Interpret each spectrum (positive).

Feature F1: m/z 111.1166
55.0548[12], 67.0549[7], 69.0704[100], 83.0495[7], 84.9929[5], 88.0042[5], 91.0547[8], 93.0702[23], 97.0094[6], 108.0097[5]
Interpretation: The ion is C8H15+. Estimated probability 1.00. RT 533 s.
Peak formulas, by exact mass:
m/z 55.0548 C4H7+ (C4H8 lost)
m/z 67.0549 C5H7+ (C3H8 lost)
m/z 69.0704 C5H9+ (C3H6 lost)

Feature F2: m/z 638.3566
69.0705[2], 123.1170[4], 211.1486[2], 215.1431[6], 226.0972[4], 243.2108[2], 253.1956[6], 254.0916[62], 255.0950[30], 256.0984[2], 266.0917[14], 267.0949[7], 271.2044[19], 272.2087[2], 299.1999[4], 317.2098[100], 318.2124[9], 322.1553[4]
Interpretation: Not annotated. RT 531 s.

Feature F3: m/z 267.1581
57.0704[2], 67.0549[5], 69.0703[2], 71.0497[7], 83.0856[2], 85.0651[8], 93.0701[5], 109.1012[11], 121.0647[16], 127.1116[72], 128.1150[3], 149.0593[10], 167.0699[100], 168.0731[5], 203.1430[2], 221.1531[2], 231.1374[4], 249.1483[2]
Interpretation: The ion is C15H23O4+. Estimated probability 1.00. RT 537 s.
Peak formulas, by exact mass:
m/z 67.0549 C5H7+
m/z 71.0497 C4H7O+ (C11H16O3 lost)
m/z 85.0651 C5H9O+ (C10H14O3 lost)
m/z 93.0701 C7H9+ (C8H14O4 lost)
m/z 109.1012 C8H13+ (C7H10O4 lost)
m/z 121.0647 C8H9O+ (C7H14O3 lost)
m/z 127.1116 C8H15O+ (C7H8O3 lost)
m/z 149.0593 C9H9O2+ (C6H14O2 lost)
m/z 167.0699 C9H11O3+ (C6H12O lost)

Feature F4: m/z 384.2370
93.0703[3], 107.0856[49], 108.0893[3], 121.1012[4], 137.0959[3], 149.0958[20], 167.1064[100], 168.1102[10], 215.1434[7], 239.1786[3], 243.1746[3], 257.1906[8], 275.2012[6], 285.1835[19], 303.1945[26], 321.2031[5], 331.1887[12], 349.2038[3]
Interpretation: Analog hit: 9-hydroxy-7-(2-hydroxypropan-2-yl)-1,4a-dimethyl-2,3,4,9,10,10a-hexahydrophenanthrene-1-carboxylic acid | CC(C)(O)c1ccc2c(c1)C(O)CC1C(C)(C(=O)O)CCCC21C | [M+NH4]+ | delta +34.0055 | +H2O2. Formula C20H30O6, [M+NH4]+. The link is tentative. RT 528 s.
Peak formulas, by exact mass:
m/z 93.0703 C7H9+
m/z 107.0856 C8H11+
m/z 121.1012 C9H13+
m/z 149.0958 C10H13O+
m/z 167.1064 C10H15O2+
m/z 275.2012 C18H27O2+ (C2H7NO4 lost)
m/z 285.1835 C19H25O2+ (CH9NO4 lost)
m/z 303.1945 C19H27O3+ (CH7NO3 lost)
m/z 331.1887 C20H27O4+ (2 H2O + NH3 lost)

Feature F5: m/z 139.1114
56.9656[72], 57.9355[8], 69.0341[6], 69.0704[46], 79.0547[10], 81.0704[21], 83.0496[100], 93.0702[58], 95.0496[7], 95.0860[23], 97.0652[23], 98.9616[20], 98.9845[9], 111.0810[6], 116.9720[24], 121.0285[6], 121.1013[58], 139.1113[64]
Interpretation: The ion is C9H15O+. Estimated probability 1.00. RT 529 s.
Peak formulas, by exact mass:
m/z 69.0341 C4H5O+ (C5H10 lost)
m/z 69.0704 C5H9+ (C4H6O lost)
m/z 79.0547 C6H7+ (C3H8O lost)
m/z 81.0704 C6H9+ (C3H6O lost)
m/z 83.0496 C5H7O+ (C4H8 lost)
m/z 93.0702 C7H9+ (C2H6O lost)
m/z 95.0496 C6H7O+ (C3H8 lost)
m/z 95.0860 C7H11+ (C2H4O lost)
m/z 97.0652 C6H9O+ (C3H6 lost)
m/z 111.0810 C7H11O+ (C2H4 lost)
m/z 121.1013 C9H13+ (H2O lost)
m/z 139.1113 precursor
Structure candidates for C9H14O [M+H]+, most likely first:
2,4-Nonadienal, CCCCC=CC=CC=O: 14%
Isophorone, CC1=CC(=O)CC(C)(C)C1: 10%
CC(C)C1C=CC(=O)CC1: 4%
not listed: 72%

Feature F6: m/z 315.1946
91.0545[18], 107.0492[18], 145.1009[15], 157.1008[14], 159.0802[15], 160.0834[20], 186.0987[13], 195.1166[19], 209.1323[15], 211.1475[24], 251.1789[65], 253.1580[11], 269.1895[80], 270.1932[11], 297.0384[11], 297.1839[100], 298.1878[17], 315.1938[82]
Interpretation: The ion is C20H27O3+. Class: Prenol lipids. Estimated probability 1.00. RT 517 s.
Peak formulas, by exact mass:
m/z 91.0545 C7H7+
m/z 107.0492 C7H7O+
m/z 145.1009 C11H13+ (C9H14O3 lost)
m/z 157.1008 C12H13+ (C8H14O3 lost)
m/z 159.0802 C11H11O+ (C9H16O2 lost)
m/z 195.1166 C15H15+ (C5H12O3 lost)
m/z 209.1323 C16H17+ (C4H10O3 lost)
m/z 211.1475 C16H19+ (C4H8O3 lost)
m/z 251.1789 C19H23+ (CH2O2 + H2O lost)
m/z 253.1580 C18H21O+ (C2H6O2 lost)
m/z 269.1895 C19H25O+ (CH2O2 lost)
m/z 297.1839 C20H25O2+ (H2O lost)
m/z 315.1938 precursor

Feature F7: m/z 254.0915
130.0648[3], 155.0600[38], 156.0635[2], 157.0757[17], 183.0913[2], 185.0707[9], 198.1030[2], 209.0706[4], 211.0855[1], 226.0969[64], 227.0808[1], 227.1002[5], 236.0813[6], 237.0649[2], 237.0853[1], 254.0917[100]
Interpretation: The ion is C14H12N3O2+. Estimated probability 1.00. RT 527 s.
Peak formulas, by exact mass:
m/z 130.0648 C9H8N+ (C5H4N2O2 lost)
m/z 155.0600 C10H7N2+ (C4H5NO2 lost)
m/z 157.0757 C10H9N2+ (C4H3NO2 lost)
m/z 185.0707 C11H9N2O+ (C3H3NO lost)
m/z 209.0706 C13H9N2O+ (CH3NO lost)
m/z 226.0969 C13H12N3O+ (CO lost)
m/z 236.0813 C14H10N3O+ (H2O lost)
m/z 254.0917 precursor

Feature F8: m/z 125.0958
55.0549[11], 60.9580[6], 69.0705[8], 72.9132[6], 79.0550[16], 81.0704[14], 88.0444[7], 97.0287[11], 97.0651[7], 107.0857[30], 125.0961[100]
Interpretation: The ion is C8H13O+. May be an in-source fragment. Estimated probability 0.98. RT 523 s.
Peak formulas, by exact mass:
m/z 55.0549 C4H7+ (C4H6O lost)
m/z 69.0705 C5H9+ (C3H4O lost)
m/z 79.0550 C6H7+ (C2H6O lost)
m/z 81.0704 C6H9+ (C2H4O lost)
m/z 97.0651 C6H9O+ (C2H4 lost)
m/z 107.0857 C8H11+ (H2O lost)
m/z 125.0961 precursor

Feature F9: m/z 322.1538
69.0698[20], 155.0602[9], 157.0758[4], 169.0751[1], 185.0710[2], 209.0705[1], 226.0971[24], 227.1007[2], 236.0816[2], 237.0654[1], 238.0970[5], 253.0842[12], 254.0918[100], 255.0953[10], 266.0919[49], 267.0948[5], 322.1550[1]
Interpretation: The ion is C19H20N3O2+. Class: Indoles and derivatives. Estimated probability 1.00. RT 518 s.
Peak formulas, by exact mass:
m/z 69.0698 C5H9+
m/z 155.0602 C10H7N2+ (C9H13NO2 lost)
m/z 226.0971 C13H12N3O+ (C6H8O lost)
m/z 238.0970 C14H12N3O+ (C5H8O lost)
m/z 253.0842 C14H11N3O2+•
m/z 254.0918 C14H12N3O2+ (C5H8 lost)
m/z 266.0919 C15H12N3O2+ (C4H8 lost)
m/z 322.1550 precursor

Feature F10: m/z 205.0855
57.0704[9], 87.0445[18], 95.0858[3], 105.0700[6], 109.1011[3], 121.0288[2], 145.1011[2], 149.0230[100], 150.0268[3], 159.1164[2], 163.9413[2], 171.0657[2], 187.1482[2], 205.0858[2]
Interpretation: The ion is C12H13O3+. Estimated probability 1.00. RT 526 s.
Peak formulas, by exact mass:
m/z 57.0704 C4H9+ (C8H4O3 lost)
m/z 87.0445 C4H7O2+ (C8H6O lost)
m/z 105.0700 C8H9+ (C4H4O3 lost)
m/z 149.0230 C8H5O3+ (C4H8 lost)
m/z 205.0858 precursor

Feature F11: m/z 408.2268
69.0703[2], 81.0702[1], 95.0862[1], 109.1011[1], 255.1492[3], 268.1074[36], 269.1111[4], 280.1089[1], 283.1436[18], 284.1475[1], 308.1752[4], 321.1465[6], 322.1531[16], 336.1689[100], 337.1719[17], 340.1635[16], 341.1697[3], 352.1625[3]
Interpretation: Ion C24H30N3O3+, likely [M+H]+ of C24H29N3O3; structure open. Estimated probability 0.99. RT 516 s.
Peak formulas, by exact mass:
m/z 268.1074 C15H14N3O2+ (C9H16O lost)
m/z 283.1436 C17H19N2O2+ (C7H11NO lost)
m/z 308.1752 C19H22N3O+ (C5H8O2 lost)
m/z 322.1531 C19H20N3O2+ (C5H10O lost)
m/z 336.1689 C20H22N3O2+ (C4H8O lost)
Structure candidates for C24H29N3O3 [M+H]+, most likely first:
Variecolorin M, C=CC(C)(C)c1[nH]c2c(CC=C(C)CO)cccc2c1C=C1NC(=O)C(C)NC1=O: 9%
C=CC(C)(C)c1[nH]c2ccc(CC3OC3(C)C)cc2c1C=C1NC(=O)C(C)NC1=O: 4%
variecolorin C, C=CC(C)(C)c1[nH]c2ccc(CC(O)C(=C)C)cc2c1C=C1NC(=O)C(C)NC1=O: 4%
not listed: 83%

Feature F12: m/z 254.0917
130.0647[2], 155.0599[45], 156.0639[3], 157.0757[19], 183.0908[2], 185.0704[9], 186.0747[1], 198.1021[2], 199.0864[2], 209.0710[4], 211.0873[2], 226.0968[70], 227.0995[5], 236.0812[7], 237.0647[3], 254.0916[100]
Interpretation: The ion is C14H12N3O2+. Estimated probability 1.00. RT 516 s.
Peak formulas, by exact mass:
m/z 155.0599 C10H7N2+ (C4H5NO2 lost)
m/z 157.0757 C10H9N2+ (C4H3NO2 lost)
m/z 185.0704 C11H9N2O+ (C3H3NO lost)
m/z 209.0710 C13H9N2O+ (CH3NO lost)
m/z 226.0968 C13H12N3O+ (CO lost)
m/z 236.0812 C14H10N3O+ (H2O lost)
m/z 237.0647 C14H9N2O2+ (NH3 lost)
m/z 254.0916 precursor

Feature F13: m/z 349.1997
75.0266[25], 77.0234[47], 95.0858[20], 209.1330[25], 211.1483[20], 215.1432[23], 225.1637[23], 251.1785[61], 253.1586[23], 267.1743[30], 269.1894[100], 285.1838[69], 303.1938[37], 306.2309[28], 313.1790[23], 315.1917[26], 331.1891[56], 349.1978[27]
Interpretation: The ion is C20H29O5+. Estimated probability 1.00. RT 540 s.
Peak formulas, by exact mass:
m/z 77.0234 C2H5O3+
m/z 95.0858 C7H11+
m/z 211.1483 C16H19+ (C4H10O5 lost)
m/z 215.1432 C15H19O+ (C5H10O4 lost)
m/z 225.1637 C17H21+ (C3H8O5 lost)
m/z 251.1785 C19H23+ (CH6O5 lost)
m/z 253.1586 C18H21O+ (C2H8O4 lost)
m/z 267.1743 C19H23O+ (CH6O4 lost)
m/z 269.1894 C19H25O+ (CH4O4 lost)
m/z 285.1838 C19H25O2+ (CH2O2 + H2O lost)
m/z 303.1938 C19H27O3+ (CH2O2 lost)
m/z 313.1790 C20H25O3+ (2 H2O lost)
m/z 331.1891 C20H27O4+ (H2O lost)
m/z 349.1978 precursor

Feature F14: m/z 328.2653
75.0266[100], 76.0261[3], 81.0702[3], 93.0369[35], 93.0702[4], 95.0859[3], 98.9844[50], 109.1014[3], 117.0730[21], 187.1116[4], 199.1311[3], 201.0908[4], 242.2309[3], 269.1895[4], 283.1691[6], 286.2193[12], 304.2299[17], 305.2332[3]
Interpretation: No annotation. RT 541 s.

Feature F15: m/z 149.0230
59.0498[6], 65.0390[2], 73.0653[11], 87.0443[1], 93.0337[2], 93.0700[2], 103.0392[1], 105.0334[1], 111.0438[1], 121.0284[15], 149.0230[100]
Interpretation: The ion is C8H5O3+. Estimated probability 1.00. RT 524 s.
Peak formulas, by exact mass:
m/z 65.0390 C5H5+ (C3O3 lost)
m/z 93.0337 C6H5O+ (C2O2 lost)
m/z 105.0334 C7H5O+ (CO2 lost)
m/z 121.0284 C7H5O2+ (CO lost)
m/z 149.0230 precursor

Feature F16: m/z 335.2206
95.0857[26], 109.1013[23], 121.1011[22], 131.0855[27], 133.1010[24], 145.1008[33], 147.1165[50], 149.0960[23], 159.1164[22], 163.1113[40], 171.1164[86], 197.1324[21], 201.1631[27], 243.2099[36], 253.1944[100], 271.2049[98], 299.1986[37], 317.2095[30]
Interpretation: Ion C20H31O4+, likely [M+H]+ of C20H30O4; structure open. Estimated probability 0.98. RT 541 s.
Peak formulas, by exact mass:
m/z 95.0857 C7H11+
m/z 109.1013 C8H13+
m/z 121.1011 C9H13+
m/z 131.0855 C10H11+
m/z 133.1010 C10H13+
m/z 145.1008 C11H13+ (C9H18O4 lost)
m/z 147.1165 C11H15+ (C9H16O4 lost)
m/z 149.0960 C10H13O+ (C10H18O3 lost)
m/z 159.1164 C12H15+ (C8H16O4 lost)
m/z 163.1113 C11H15O+ (C9H16O3 lost)
m/z 171.1164 C13H15+ (C7H16O4 lost)
m/z 201.1631 C15H21+ (C5H10O4 lost)
m/z 243.2099 C18H27+ (C2H4O4 lost)
m/z 253.1944 C19H25+ (CH6O4 lost)
m/z 271.2049 C19H27O+ (CH2O2 + H2O lost)
m/z 317.2095 C20H29O3+ (H2O lost)

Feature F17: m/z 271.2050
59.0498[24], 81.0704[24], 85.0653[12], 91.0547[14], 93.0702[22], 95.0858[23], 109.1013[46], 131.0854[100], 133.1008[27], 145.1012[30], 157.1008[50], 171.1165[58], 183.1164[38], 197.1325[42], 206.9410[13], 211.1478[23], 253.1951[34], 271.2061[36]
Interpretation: The ion is C19H27O+. Class: Prenol lipids. Estimated probability 1.00. RT 521 s.
Peak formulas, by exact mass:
m/z 59.0498 C3H7O+
m/z 81.0704 C6H9+ (C13H18O lost)
m/z 85.0653 C5H9O+ (C14H18 lost)
m/z 91.0547 C7H7+ (C12H20O lost)
m/z 93.0702 C7H9+ (C12H18O lost)
m/z 95.0858 C7H11+ (C12H16O lost)
m/z 109.1013 C8H13+ (C11H14O lost)
m/z 131.0854 C10H11+ (C9H16O lost)
m/z 133.1008 C10H13+ (C9H14O lost)
m/z 145.1012 C11H13+ (C8H14O lost)
m/z 157.1008 C12H13+ (C7H14O lost)
m/z 171.1165 C13H15+ (C6H12O lost)
m/z 183.1164 C14H15+ (C5H12O lost)
m/z 197.1325 C15H17+ (C4H10O lost)
m/z 211.1478 C16H19+ (C3H8O lost)
m/z 253.1951 C19H25+ (H2O lost)
m/z 271.2061 precursor

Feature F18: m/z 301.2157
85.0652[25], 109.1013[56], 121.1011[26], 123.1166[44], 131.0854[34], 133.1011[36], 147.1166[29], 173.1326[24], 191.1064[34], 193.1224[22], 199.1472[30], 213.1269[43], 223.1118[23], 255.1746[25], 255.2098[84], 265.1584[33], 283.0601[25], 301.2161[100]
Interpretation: The ion is C20H29O2+. Estimated probability 1.00. RT 529 s.
Peak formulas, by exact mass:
m/z 85.0652 C5H9O+
m/z 109.1013 C8H13+ (C12H16O2 lost)
m/z 121.1011 C9H13+ (C11H16O2 lost)
m/z 123.1166 C9H15+ (C11H14O2 lost)
m/z 131.0854 C10H11+ (C10H18O2 lost)
m/z 133.1011 C10H13+ (C10H16O2 lost)
m/z 147.1166 C11H15+ (C9H14O2 lost)
m/z 173.1326 C13H17+ (C7H12O2 lost)
m/z 191.1064 C12H15O2+ (C8H14 lost)
m/z 193.1224 C12H17O2+ (C8H12 lost)
m/z 199.1472 C15H19+ (C5H10O2 lost)
m/z 213.1269 C15H17O+ (C5H12O lost)
m/z 255.1746 C18H23O+ (C2H6O lost)
m/z 255.2098 C19H27+ (CH2O2 lost)
m/z 301.2161 precursor

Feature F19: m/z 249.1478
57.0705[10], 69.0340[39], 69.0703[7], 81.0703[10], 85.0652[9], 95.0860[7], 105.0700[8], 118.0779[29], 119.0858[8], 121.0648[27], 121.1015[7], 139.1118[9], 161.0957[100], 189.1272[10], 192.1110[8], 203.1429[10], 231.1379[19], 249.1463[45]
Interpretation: The ion is C15H21O3+. Estimated probability 1.00. RT 538 s.
Peak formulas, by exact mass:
m/z 57.0705 C4H9+ (C11H12O3 lost)
m/z 69.0340 C4H5O+ (C11H16O2 lost)
m/z 69.0703 C5H9+ (C10H12O3 lost)
m/z 81.0703 C6H9+ (C9H12O3 lost)
m/z 85.0652 C5H9O+ (C10H12O2 lost)
m/z 95.0860 C7H11+ (C8H10O3 lost)
m/z 105.0700 C8H9+ (C7H12O3 lost)
m/z 118.0779 C9H10+•
m/z 119.0858 C9H11+ (C6H10O3 lost)
m/z 121.0648 C8H9O+ (C7H12O2 lost)
m/z 121.1015 C9H13+ (C6H8O3 lost)
m/z 139.1118 C9H15O+ (C6H6O2 lost)
m/z 161.0957 C11H13O+ (C4H8O2 lost)
m/z 189.1272 C13H17O+ (C2H4O2 lost)
m/z 203.1429 C14H19O+ (CH2O2 lost)
m/z 231.1379 C15H19O2+ (H2O lost)
m/z 249.1463 precursor

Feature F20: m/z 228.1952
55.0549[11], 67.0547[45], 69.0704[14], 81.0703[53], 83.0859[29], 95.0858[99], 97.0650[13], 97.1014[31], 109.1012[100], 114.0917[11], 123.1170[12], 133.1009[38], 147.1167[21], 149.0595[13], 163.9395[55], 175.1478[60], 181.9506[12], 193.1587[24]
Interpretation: The ion is C13H26NO2+. Class: Fatty Acyls. Estimated probability 1.00. RT 516 s.
Peak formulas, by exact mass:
m/z 55.0549 C4H7+ (C9H19NO2 lost)
m/z 67.0547 C5H7+ (C8H19NO2 lost)
m/z 69.0704 C5H9+ (C8H17NO2 lost)
m/z 81.0703 C6H9+ (C7H17NO2 lost)
m/z 83.0859 C6H11+ (C7H15NO2 lost)
m/z 95.0858 C7H11+ (C6H15NO2 lost)
m/z 97.0650 C6H9O+ (C7H17NO lost)
m/z 97.1014 C7H13+ (C6H13NO2 lost)
m/z 109.1012 C8H13+ (C5H13NO2 lost)
m/z 114.0917 C6H12NO+ (C7H14O lost)
m/z 123.1170 C9H15+ (C4H11NO2 lost)
m/z 133.1009 C10H13+ (C3H13NO2 lost)
m/z 147.1167 C11H15+ (C2H11NO2 lost)
m/z 175.1478 C13H19+ (2 H2O + NH3 lost)
m/z 193.1587 C13H21O+ (H2O + NH3 lost)

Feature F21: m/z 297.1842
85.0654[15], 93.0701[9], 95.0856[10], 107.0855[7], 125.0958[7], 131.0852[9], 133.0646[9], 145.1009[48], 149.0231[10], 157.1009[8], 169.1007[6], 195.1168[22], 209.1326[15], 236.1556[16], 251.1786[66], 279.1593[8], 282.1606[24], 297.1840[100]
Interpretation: The ion is C20H25O2+. Class: Prenol lipids. Estimated probability 1.00. RT 520 s.
Peak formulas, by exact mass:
m/z 85.0654 C5H9O+
m/z 93.0701 C7H9+
m/z 95.0856 C7H11+
m/z 107.0855 C8H11+ (C12H14O2 lost)
m/z 125.0958 C8H13O+ (C12H12O lost)
m/z 131.0852 C10H11+ (C10H14O2 lost)
m/z 133.0646 C9H9O+ (C11H16O lost)
m/z 145.1009 C11H13+ (C9H12O2 lost)
m/z 157.1009 C12H13+ (C8H12O2 lost)
m/z 169.1007 C13H13+ (C7H12O2 lost)
m/z 195.1168 C15H15+ (C5H10O2 lost)
m/z 209.1326 C16H17+ (C4H8O2 lost)
m/z 236.1556 C18H20+•
m/z 251.1786 C19H23+ (CH2O2 lost)
m/z 282.1606 C19H22O2+•
m/z 297.1840 precursor

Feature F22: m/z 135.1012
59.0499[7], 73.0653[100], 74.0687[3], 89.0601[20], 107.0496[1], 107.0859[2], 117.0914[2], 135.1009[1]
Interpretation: The ion is C6H15O3+. Class: Organooxygen compounds. Estimated probability 1.00. RT 528 s.
Peak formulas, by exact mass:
m/z 59.0499 C3H7O+ (C3H8O2 lost)
m/z 73.0653 C4H9O+ (C2H6O2 lost)
m/z 89.0601 C4H9O2+ (C2H6O lost)
m/z 135.1009 precursor

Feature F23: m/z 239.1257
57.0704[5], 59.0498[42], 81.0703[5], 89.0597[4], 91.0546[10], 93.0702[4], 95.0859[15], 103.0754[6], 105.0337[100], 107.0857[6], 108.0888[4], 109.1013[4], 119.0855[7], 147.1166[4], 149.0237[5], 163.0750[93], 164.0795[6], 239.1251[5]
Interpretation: Ion C13H19O4+, likely [M+H]+ of C13H18O4; structure open. Estimated probability 0.97. RT 526 s.
Peak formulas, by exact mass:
m/z 57.0704 C4H9+ (C9H10O4 lost)
m/z 59.0498 C3H7O+ (C10H12O3 lost)
m/z 81.0703 C6H9+ (C7H10O4 lost)
m/z 91.0546 C7H7+ (C6H12O4 lost)
m/z 93.0702 C7H9+ (C6H10O4 lost)
m/z 95.0859 C7H11+ (C6H8O4 lost)
m/z 103.0754 C5H11O2+ (C8H8O2 lost)
m/z 105.0337 C7H5O+ (C6H14O3 lost)
m/z 107.0857 C8H11+ (C5H8O4 lost)
m/z 109.1013 C8H13+ (C5H6O4 lost)
m/z 119.0855 C9H11+ (C4H8O4 lost)
m/z 163.0750 C10H11O2+ (C3H8O2 lost)
m/z 239.1251 precursor
Structure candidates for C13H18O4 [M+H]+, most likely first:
2-[2-(2-methoxyethoxy)ethoxy]-1-phenylethanone, COCCOCCOCC(=O)c1ccccc1: 14%
1-(2-hydroxypropoxy)propan-2-yl benzoate, CC(O)COCC(C)OC(=O)c1ccccc1: 9%
not listed: 77%

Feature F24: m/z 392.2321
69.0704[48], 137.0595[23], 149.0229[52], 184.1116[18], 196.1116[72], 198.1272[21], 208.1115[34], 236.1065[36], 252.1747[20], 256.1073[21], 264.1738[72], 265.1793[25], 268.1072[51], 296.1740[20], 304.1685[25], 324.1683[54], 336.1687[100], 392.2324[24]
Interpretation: Ion C24H30N3O2+, likely [M+H]+ of C24H29N3O2; structure open. Class: Carboxylic acids and derivatives. Estimated probability 0.98. RT 525 s.
Peak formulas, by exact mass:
m/z 69.0704 C5H9+
m/z 137.0595 C8H9O2+
m/z 184.1116 C13H14N+
m/z 196.1116 C14H14N+ (C10H16N2O2 lost)
m/z 198.1272 C14H16N+ (C10H14N2O2 lost)
m/z 208.1115 C15H14N+ (C9H16N2O2 lost)
m/z 236.1065 C16H14NO+ (C8H16N2O lost)
m/z 252.1747 C18H22N+ (C6H8N2O2 lost)
m/z 256.1073 C14H14N3O2+ (C10H16 lost)
m/z 264.1738 C19H22N+ (C5H8N2O2 lost)
m/z 268.1072 C15H14N3O2+ (C9H16 lost)
m/z 296.1740 C18H22N3O+ (C6H8O lost)
m/z 304.1685 C21H22NO+ (C3H8N2O lost)
m/z 336.1687 C20H22N3O2+ (C4H8 lost)
m/z 392.2324 precursor
Structure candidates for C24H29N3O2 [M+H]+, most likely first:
Neoechinulin D, C=CC(C)(C)c1[nH]c2cc(CC=C(C)C)ccc2c1C=C1N=C(O)C(C)N=C1O: 7%
isoechinulin A, C=CC(C)(C)c1[nH]c2ccc(CC=C(C)C)cc2c1C=C1NC(=O)C(C)NC1=O: 6%
variecolorin G, C=CC(C)(C)c1[nH]c2c(CC=C(C)C)cccc2c1C=C1N=C(O)C(C)N=C1O: 3%
not listed: 84%

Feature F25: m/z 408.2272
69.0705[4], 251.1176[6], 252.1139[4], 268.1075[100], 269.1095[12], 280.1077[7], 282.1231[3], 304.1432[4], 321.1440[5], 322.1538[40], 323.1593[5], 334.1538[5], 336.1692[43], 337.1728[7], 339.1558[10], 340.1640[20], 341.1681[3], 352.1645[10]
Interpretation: Ion C24H30N3O3+, likely [M+H]+ of C24H29N3O3; structure open. Estimated probability 0.98. RT 538 s.
Peak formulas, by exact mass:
m/z 251.1176 C16H15N2O+ (C8H15NO2 lost)
m/z 268.1075 C15H14N3O2+ (C9H16O lost)
m/z 280.1077 C16H14N3O2+ (C8H16O lost)
m/z 304.1432 C19H18N3O+ (C5H12O2 lost)
m/z 322.1538 C19H20N3O2+ (C5H10O lost)
m/z 334.1538 C20H20N3O2+ (C4H10O lost)
m/z 336.1692 C20H22N3O2+ (C4H8O lost)
m/z 339.1558 C19H21N3O3+•
m/z 340.1640 C19H22N3O3+ (C5H8 lost)
m/z 352.1645 C20H22N3O3+ (C4H8 lost)

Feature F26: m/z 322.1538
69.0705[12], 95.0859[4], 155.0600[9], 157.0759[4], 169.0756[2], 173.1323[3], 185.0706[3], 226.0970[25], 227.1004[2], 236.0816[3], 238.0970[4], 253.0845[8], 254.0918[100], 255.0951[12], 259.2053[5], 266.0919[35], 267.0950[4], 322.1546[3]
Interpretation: The ion is C19H20N3O2+. Class: Indoles and derivatives. Estimated probability 1.00. RT 538 s.
Peak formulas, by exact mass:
m/z 69.0705 C5H9+
m/z 155.0600 C10H7N2+ (C9H13NO2 lost)
m/z 226.0970 C13H12N3O+ (C6H8O lost)
m/z 254.0918 C14H12N3O2+ (C5H8 lost)
m/z 266.0919 C15H12N3O2+ (C4H8 lost)
m/z 322.1546 precursor

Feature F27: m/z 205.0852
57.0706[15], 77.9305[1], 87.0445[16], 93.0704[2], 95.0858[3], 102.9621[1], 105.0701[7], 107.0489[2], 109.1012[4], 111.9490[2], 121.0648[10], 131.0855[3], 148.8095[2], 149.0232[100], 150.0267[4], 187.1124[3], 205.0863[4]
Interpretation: The ion is C12H13O3+. Estimated probability 1.00. RT 537 s.
Peak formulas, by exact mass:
m/z 57.0706 C4H9+ (C8H4O3 lost)
m/z 87.0445 C4H7O2+ (C8H6O lost)
m/z 105.0701 C8H9+ (C4H4O3 lost)
m/z 121.0648 C8H9O+ (C4H4O2 lost)
m/z 149.0232 C8H5O3+ (C4H8 lost)
m/z 205.0863 precursor

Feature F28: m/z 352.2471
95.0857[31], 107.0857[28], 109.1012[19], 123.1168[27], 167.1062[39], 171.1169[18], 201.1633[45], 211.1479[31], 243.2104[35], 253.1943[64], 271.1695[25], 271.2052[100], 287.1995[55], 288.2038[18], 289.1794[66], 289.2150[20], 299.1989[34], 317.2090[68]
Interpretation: Ion C20H34NO4+, likely [M+NH4]+ of C20H30O4; structure open. Estimated probability 0.99. RT 528 s.
Peak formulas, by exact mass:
m/z 95.0857 C7H11+
m/z 107.0857 C8H11+
m/z 109.1012 C8H13+
m/z 123.1168 C9H15+
m/z 167.1062 C10H15O2+ (C10H19NO2 lost)
m/z 171.1169 C13H15+ (C7H19NO4 lost)
m/z 201.1633 C15H21+ (C5H13NO4 lost)
m/z 243.2104 C18H27+ (C2H7NO4 lost)
m/z 253.1943 C19H25+ (CH9NO4 lost)
m/z 271.1695 C18H23O2+ (C2H11NO2 lost)
m/z 271.2052 C19H27O+ (CH7NO3 lost)
m/z 287.1995 C19H27O2+ (CH7NO2 lost)
m/z 289.1794 C18H25O3+ (C2H9NO lost)
m/z 289.2150 C19H29O2+ (CH5NO2 lost)
m/z 299.1989 C20H27O2+ (2 H2O + NH3 lost)

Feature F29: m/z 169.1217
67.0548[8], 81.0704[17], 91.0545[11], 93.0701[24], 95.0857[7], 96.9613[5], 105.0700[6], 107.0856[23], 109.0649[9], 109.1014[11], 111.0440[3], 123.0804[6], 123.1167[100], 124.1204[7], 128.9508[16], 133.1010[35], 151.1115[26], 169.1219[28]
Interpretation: The ion is C10H17O2+. Estimated probability 1.00. RT 522 s.
Peak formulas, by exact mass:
m/z 67.0548 C5H7+ (C5H10O2 lost)
m/z 81.0704 C6H9+ (C4H8O2 lost)
m/z 91.0545 C7H7+ (C3H10O2 lost)
m/z 93.0701 C7H9+ (C3H8O2 lost)
m/z 95.0857 C7H11+ (C3H6O2 lost)
m/z 105.0700 C8H9+ (C2H8O2 lost)
m/z 107.0856 C8H11+ (C2H6O2 lost)
m/z 109.0649 C7H9O+ (C3H8O lost)
m/z 109.1014 C8H13+ (C2H4O2 lost)
m/z 123.0804 C8H11O+ (C2H6O lost)
m/z 123.1167 C9H15+ (CH2O2 lost)
m/z 133.1010 C10H13+ (2 H2O lost)
m/z 151.1115 C10H15O+ (H2O lost)
m/z 169.1219 precursor

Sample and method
Listed for the study as a whole: Bacteria, Fungi
Acquired on: Q Exactive Plus
Preparation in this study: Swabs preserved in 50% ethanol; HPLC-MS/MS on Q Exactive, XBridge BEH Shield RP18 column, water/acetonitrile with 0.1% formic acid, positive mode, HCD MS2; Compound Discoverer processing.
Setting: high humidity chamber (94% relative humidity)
Material: building material coupon swab
Dataset: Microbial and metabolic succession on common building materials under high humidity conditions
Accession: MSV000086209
